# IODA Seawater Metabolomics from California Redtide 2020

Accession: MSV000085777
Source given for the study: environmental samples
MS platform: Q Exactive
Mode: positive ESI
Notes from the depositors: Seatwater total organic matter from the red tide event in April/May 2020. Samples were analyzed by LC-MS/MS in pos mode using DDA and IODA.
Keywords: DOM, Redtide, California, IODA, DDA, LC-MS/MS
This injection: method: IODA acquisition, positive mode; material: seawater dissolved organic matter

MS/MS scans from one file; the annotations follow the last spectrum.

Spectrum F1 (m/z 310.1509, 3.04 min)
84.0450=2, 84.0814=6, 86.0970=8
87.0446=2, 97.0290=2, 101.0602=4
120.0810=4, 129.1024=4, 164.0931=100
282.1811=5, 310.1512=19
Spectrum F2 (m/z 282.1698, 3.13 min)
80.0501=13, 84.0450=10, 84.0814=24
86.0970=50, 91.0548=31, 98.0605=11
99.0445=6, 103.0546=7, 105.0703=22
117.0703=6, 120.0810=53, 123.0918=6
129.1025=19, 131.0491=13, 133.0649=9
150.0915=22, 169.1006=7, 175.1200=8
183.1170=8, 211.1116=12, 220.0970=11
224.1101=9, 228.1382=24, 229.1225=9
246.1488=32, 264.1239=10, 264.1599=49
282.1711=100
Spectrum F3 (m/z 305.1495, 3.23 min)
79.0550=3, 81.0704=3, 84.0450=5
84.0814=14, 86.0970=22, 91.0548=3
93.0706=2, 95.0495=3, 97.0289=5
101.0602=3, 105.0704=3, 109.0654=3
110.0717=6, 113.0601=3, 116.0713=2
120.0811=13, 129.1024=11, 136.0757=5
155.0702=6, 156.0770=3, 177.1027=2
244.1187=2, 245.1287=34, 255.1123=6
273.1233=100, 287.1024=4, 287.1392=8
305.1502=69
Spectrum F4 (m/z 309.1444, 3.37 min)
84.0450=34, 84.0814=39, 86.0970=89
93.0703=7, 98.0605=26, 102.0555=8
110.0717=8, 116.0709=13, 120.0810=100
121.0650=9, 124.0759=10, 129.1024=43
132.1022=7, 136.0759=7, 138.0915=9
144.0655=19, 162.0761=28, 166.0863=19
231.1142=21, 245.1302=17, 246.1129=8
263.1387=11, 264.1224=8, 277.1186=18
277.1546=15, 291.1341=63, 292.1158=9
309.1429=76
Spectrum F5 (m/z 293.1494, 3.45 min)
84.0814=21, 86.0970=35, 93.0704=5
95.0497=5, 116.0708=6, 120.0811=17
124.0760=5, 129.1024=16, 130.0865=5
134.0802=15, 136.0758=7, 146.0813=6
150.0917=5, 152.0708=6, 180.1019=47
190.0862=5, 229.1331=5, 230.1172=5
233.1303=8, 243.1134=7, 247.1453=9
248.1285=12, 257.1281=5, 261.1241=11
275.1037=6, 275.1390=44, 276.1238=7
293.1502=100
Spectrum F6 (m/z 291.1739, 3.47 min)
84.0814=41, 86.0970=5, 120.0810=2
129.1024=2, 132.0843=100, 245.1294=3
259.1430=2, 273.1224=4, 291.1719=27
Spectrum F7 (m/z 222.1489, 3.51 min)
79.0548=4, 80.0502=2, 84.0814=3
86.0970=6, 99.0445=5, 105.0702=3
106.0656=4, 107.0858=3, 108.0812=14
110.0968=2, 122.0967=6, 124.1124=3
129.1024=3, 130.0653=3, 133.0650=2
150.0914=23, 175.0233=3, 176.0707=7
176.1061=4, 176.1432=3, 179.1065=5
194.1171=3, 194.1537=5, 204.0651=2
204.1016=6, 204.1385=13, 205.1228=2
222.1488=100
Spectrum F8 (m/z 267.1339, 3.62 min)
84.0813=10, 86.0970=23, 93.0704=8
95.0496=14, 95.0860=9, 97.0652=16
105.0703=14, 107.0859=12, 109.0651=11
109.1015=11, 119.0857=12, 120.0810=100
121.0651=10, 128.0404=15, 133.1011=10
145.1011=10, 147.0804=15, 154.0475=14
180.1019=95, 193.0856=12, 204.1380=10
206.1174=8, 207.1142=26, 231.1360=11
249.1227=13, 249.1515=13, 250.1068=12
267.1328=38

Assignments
F1 (310.1509): Ion formula C13H20N5O4+; adduct and structure open.
Peak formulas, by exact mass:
84.0814 C5H10N+
86.0970 C5H12N+
101.0602 C5H9O2+
120.0810 C8H10N+ loss of C5H10N4O4
129.1024 C6H13N2O+ loss of C7H7N3O3
164.0931 C7H10N5+ loss of C6H10O4
310.1512 C13H20N5O4+ (precursor)
F2 (282.1698): Ion formula C15H24NO4+; adduct and structure open.
Peak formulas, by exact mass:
80.0501 C5H6N+
84.0450 C4H6NO+ loss of C11H18O3
84.0814 C5H10N+ loss of C10H14O4
86.0970 C5H12N+ loss of C10H12O4
91.0548 C7H7+ loss of C8H17NO4
98.0605 C5H8NO+ loss of C10H16O3
99.0445 C5H7O2+ loss of C10H17NO2
103.0546 C8H7+ loss of C7H17NO4
105.0703 C8H9+ loss of C7H15NO4
117.0703 C9H9+ loss of C6H15NO4
120.0810 C8H10N+ loss of C7H14O4
131.0491 C9H7O+ loss of C6H17NO3
133.0649 C9H9O+ loss of C6H15NO3
150.0915 C9H12NO+ loss of C6H12O3
169.1006 C13H13+ loss of C2H11NO4
183.1170 C14H15+ loss of CH9NO4
211.1116 C15H15O+ loss of H9NO3
220.0970 C12H14NO3+ loss of C3H10O
228.1382 C15H18NO+ loss of 3 H2O
229.1225 C15H17O2+ loss of 2 H2O + NH3
246.1488 C15H20NO2+ loss of 2 H2O
264.1599 C15H22NO3+ loss of H2O
282.1711 C15H24NO4+ (precursor)
F3 (305.1495): Ion formula C16H21N2O4+; adduct and structure open.
Peak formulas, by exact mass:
84.0450 C4H6NO+
84.0814 C5H10N+
86.0970 C5H12N+
97.0289 C5H5O2+
120.0811 C8H10N+ loss of C8H11NO4
129.1024 C6H13N2O+ loss of C10H8O3
136.0757 C8H10NO+ loss of C8H11NO3
155.0702 C8H11O3+ loss of C8H10N2O
245.1287 C14H17N2O2+ loss of C2H4O2
255.1123 C15H15N2O2+ loss of CH6O2
273.1233 C15H17N2O3+ loss of CH4O
287.1392 C16H19N2O3+ loss of H2O
305.1502 C16H21N2O4+ (precursor)
F4 (309.1444): Unassigned.
F5 (293.1494): Likely formula C15H20N2O4 ([M+H]+, ion C15H21N2O4+).
Peak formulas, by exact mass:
84.0814 C5H10N+
86.0970 C5H12N+
93.0704 C7H9+
95.0497 C6H7O+ loss of C9H14N2O3
116.0708 C5H10NO2+ loss of C10H11NO2
120.0811 C8H10N+ loss of C7H11NO4
124.0760 C7H10NO+ loss of C8H11NO3
129.1024 C6H13N2O+ loss of C9H8O3
130.0865 C6H12NO2+ loss of C9H9NO2
136.0758 C8H10NO+ loss of C7H11NO3
146.0813 C6H12NO3+ loss of C9H9NO
150.0917 C9H12NO+ loss of C6H9NO3
152.0708 C8H10NO2+ loss of C7H11NO2
180.1019 C10H14NO2+ loss of C5H7NO2
190.0862 C11H12NO2+ loss of C4H9NO2
229.1331 C14H17N2O+ loss of CH2O2 + H2O
230.1172 C14H16NO2+ loss of CH5NO2
243.1134 C14H15N2O2+ loss of CH6O2
248.1285 C14H18NO3+ loss of CH3NO
257.1281 C15H17N2O2+ loss of 2 H2O
261.1241 C14H17N2O3+ loss of CH4O
275.1390 C15H19N2O3+ loss of H2O
276.1238 C15H18NO4+ loss of NH3
293.1502 C15H21N2O4+ (precursor)
F6 (291.1739): Likely formula C13H26N2O3S ([M+H]+, ion C13H27N2O3S+). Likely class: Carboxylic acids and derivatives.
Peak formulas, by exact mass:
84.0814 C5H10N+
86.0970 C5H12N+
132.0843 C6H14NS+ loss of C7H13NO3
291.1719 C13H27N2O3S+ (precursor)
F7 (222.1489): Ion formula C13H20NO2+; adduct and structure open.
Peak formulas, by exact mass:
79.0548 C6H7+ loss of C7H13NO2
80.0502 C5H6N+ loss of C8H14O2
84.0814 C5H10N+ loss of C8H10O2
86.0970 C5H12N+ loss of C8H8O2
99.0445 C5H7O2+ loss of C8H13N
105.0702 C8H9+ loss of C5H11NO2
106.0656 C7H8N+ loss of C6H12O2
107.0858 C8H11+ loss of C5H9NO2
108.0812 C7H10N+ loss of C6H10O2
110.0968 C7H12N+ loss of C6H8O2
122.0967 C8H12N+ loss of C5H8O2
124.1124 C8H14N+ loss of C5H6O2
133.0650 C9H9O+ loss of C4H11NO
150.0914 C9H12NO+ loss of C4H8O
176.1061 C11H14NO+ loss of C2H6O
176.1432 C12H18N+ loss of CH2O2
179.1065 C11H15O2+ loss of C2H5N
194.1171 C11H16NO2+ loss of C2H4
194.1537 C12H20NO+ loss of CO
204.1385 C13H18NO+ loss of H2O
205.1228 C13H17O2+ loss of NH3
222.1488 C13H20NO2+ (precursor)
F8 (267.1339): Likely formula C13H18N2O4 ([M+H]+, ion C13H19N2O4+). Likely class: Carboxylic acids and derivatives.
Peak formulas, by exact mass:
84.0813 C5H10N+ loss of C8H9NO4
86.0970 C5H12N+ loss of C8H7NO4
93.0704 C7H9+ loss of C6H10N2O4
95.0496 C6H7O+ loss of C7H12N2O3
95.0860 C7H11+ loss of C6H8N2O4
97.0652 C6H9O+ loss of C7H10N2O3
105.0703 C8H9+ loss of C5H10N2O4
107.0859 C8H11+ loss of C5H8N2O4
109.0651 C7H9O+ loss of C6H10N2O3
109.1015 C8H13+ loss of C5H6N2O4
119.0857 C9H11+ loss of C4H8N2O4
120.0810 C8H10N+ loss of C5H9NO4
121.0651 C8H9O+ loss of C5H10N2O3
147.0804 C10H11O+ loss of C3H8N2O3
180.1019 C10H14NO2+ loss of C3H5NO2
193.0856 C11H13O3+ loss of C2H6N2O
206.1174 C12H16NO2+ loss of CH3NO2
249.1227 C13H17N2O3+ loss of H2O
250.1068 C13H16NO4+ loss of NH3
267.1328 C13H19N2O4+ (precursor)
